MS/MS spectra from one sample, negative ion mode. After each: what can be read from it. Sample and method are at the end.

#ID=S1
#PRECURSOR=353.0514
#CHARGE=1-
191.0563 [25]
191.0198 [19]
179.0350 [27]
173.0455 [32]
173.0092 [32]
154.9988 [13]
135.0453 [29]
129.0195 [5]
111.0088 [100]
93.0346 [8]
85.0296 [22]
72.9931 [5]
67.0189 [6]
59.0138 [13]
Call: Ion formula C15H13O10-; adduct and structure open. Class: Carboxylic acids and derivatives. (p = 1.00). CE 27.5.
Peak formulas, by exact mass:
191.0198: C6H7O7-
179.0350: C9H7O4-
173.0455: C7H9O5-
173.0092: C6H5O6-
135.0453: C8H7O2-
129.0195: C5H5O4-
111.0088: C5H3O3-
93.0346: C6H5O-
85.0296: C4H5O2-
72.9931: C2HO3-
67.0189: C4H3O-
59.0138: C2H3O2-

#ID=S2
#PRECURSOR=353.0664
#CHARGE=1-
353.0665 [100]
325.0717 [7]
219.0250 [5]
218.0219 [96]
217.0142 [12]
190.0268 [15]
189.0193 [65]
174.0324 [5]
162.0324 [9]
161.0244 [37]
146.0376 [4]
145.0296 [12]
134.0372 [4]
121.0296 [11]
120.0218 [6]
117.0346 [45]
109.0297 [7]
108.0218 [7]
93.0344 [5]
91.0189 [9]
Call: Likely formula C19H14O7 ([M-H]-, ion C19H13O7-). (p = 0.99). CE 27.5.
Possible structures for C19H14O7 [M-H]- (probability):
6-Aldehydo-isoophiopogonone A, Cc1c(O)c(C=O)c(O)c2c(=O)c(Cc3ccc4c(c3)OCO4)coc12 (44%)
Ophiopogonone C, Cc1c(O)c(C=O)c2occ(Cc3ccc4c(c3)OCO4)c(=O)c2c1O (18%)
CC1(Cc2ccc3c(c2)OCO3)C(=O)C2=C(C1=O)C1(O)C=CC2OC1=O (5%)
not listed (33%)
Peak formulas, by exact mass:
353.0665: C19H13O7- (precursor)
325.0717: C18H13O6- (CO lost)
218.0219: C11H6O5-•
190.0268: C10H6O4-•
161.0244: C9H5O3-
145.0296: C9H5O2-
121.0296: C7H5O2-
117.0346: C8H5O-
109.0297: C6H5O2-
93.0344: C6H5O-

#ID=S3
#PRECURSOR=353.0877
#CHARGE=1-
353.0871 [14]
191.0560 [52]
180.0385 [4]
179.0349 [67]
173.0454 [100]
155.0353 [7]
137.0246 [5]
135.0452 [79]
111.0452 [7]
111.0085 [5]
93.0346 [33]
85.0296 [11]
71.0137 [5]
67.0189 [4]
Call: [M-H]-, C16H18O9, O=C(C=Cc1ccc(O)c(O)c1)OC1C(O)CC(O)(C(=O)O)CC1O, Cryptochlorogenic acid [level 2]. CE 27.5.
Peak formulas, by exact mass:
353.0871: C16H17O9- (precursor)
191.0560: C7H11O6- quinate
179.0349: C9H7O4- caffeate
173.0454: C7H9O5- from *C1C(O)CC(O)(C(=O)O)CC1O
155.0353: C7H7O4-
137.0246: C7H5O3-
135.0452: C8H7O2- from *C=Cc1ccc(O)c(O)c1
111.0452: C6H7O2-
111.0085: C5H3O3-
93.0346: C6H5O-
85.0296: C4H5O2-
71.0137: C3H3O2-
67.0189: C4H3O-

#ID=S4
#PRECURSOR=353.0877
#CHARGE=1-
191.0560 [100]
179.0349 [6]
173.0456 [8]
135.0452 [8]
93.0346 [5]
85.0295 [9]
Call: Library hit: Chlorogenic Acid; C16H18O9; [M-H]-; O=C(C=Cc1ccc(O)c(O)c1)OC1CC(O)(C(=O)O)CC(O)C1O. Could also be 1-Caffeoylquinic acid (O=C(C=Cc1ccc(O)c(O)c1)OC1(C(=O)O)CC(O)C(O)C(O)C1). CE 27.5.
Peak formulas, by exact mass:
191.0560: C7H11O6-
179.0349: C9H7O4-
173.0456: C7H9O5-
135.0452: C8H7O2-
93.0346: C6H5O-
85.0295: C4H5O2-

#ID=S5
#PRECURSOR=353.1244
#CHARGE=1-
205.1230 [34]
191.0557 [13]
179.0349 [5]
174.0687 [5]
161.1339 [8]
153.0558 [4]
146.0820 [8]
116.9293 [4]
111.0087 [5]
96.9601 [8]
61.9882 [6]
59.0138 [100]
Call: Ion formula C17H21O8-; adduct and structure open. (p = 0.99). CE 27.5.
Peak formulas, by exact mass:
205.1230: C13H17O2-
191.0557: C7H11O6-
179.0349: C9H7O4-
161.1339: C12H17-
153.0558: C8H9O3-
111.0087: C5H3O3-
59.0138: C2H3O2-

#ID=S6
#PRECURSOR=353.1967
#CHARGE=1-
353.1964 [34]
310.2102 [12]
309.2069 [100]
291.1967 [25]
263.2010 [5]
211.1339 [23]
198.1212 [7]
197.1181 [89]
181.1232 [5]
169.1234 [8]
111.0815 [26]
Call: Likely formula C19H30O6 ([M-H]-, ion C19H29O6-). (p = 0.99). CE 27.5.
Peak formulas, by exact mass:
353.1964: C19H29O6- (precursor)
309.2069: C18H29O4- (CO2 lost)
291.1967: C18H27O3- (CH2O3 lost)
263.2010: C17H27O2- (C2H2O4 lost)
211.1339: C12H19O3-
197.1181: C11H17O3-
181.1232: C11H17O2-
169.1234: C10H17O2-
111.0815: C7H11O-

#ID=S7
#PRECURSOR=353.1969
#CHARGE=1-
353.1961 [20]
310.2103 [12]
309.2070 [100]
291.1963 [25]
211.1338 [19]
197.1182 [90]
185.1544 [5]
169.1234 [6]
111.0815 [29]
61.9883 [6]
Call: Likely formula C19H30O6 ([M-H]-, ion C19H29O6-). (p = 0.99). CE 27.5.
Peak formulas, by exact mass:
353.1961: C19H29O6- (precursor)
309.2070: C18H29O4- (CO2 lost)
291.1963: C18H27O3- (CH2O3 lost)
211.1338: C12H19O3-
197.1182: C11H17O3-
185.1544: C11H21O2-
169.1234: C10H17O2-
111.0815: C7H11O-

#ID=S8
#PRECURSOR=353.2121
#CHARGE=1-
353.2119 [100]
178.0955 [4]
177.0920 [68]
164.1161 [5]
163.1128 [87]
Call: Likely formula C23H30O3 ([M-H]-, ion C23H29O3-). (p = 1.00). CE 27.5.
Possible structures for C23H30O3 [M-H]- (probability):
Cc1cc(Cc2cc(C)cc(C(C)(C)C=O)c2O)c(O)c(C(C)(C)C)c1 (in silico) (10%)
Cc1cc(C(C)(C)C)cc(Cc2cc(C(C)(C)C)cc(C=O)c2O)c1O (9%)
Cc1cc(Cc2cc(C=O)cc(C(C)(C)C)c2O)c(O)c(C(C)(C)C)c1 (in silico) (4%)
bis(3-tert-butyl-2-hydroxy-5-methylphenyl)methanone, Cc1cc(C(=O)c2cc(C)cc(C(C)(C)C)c2O)c(O)c(C(C)(C)C)c1 (3%)
not listed (74%)
Peak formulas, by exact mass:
353.2119: C23H29O3- (precursor)
177.0920: C11H13O2-
163.1128: C11H15O-

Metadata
Source given for the study: Rostellularia procumbens
Instrument: Q Exactive
Project: Reference metabolome of Rostellularia procumbens, several tissues, redundant spectra removed
